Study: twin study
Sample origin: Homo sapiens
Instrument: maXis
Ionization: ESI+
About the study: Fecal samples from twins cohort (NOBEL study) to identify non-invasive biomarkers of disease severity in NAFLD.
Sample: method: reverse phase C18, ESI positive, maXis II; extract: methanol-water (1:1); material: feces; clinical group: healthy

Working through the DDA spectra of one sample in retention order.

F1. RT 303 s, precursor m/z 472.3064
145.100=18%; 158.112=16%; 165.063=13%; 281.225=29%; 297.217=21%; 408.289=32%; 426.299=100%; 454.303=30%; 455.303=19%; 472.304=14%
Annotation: Ion formula C28H42NO5+; adduct and structure open. Estimated probability 0.91.
Assigned peaks: 145.100 C11H13+ | 281.225 C21H29+ | 408.289 C27H38NO2+ | 426.299 C27H40NO3+ | 455.303 C28H41NO4+• | 472.304 precursor

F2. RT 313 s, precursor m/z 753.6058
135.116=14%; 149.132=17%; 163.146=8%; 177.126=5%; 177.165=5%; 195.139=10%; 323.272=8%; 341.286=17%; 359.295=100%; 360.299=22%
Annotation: Ion formula C48H81O6+; adduct and structure open. Class: Steroids and steroid derivatives. Estimated probability 1.00.
Assigned peaks: 135.116 C10H15+ | 149.132 C11H17+ | 177.126 C12H17O+ | 195.139 C12H19O2+ | 323.272 C24H35+ | 359.295 C24H39O2+

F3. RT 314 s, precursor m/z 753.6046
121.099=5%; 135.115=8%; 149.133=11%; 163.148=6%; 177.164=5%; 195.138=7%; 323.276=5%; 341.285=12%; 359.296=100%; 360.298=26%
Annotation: Ion formula C48H81O6+; adduct and structure open. Class: Steroids and steroid derivatives. Estimated probability 1.00.
Assigned peaks: 149.133 C11H17+ | 163.148 C12H19+ | 177.164 C13H21+ | 195.138 C12H19O2+ | 341.285 C24H37O+ | 359.296 C24H39O2+
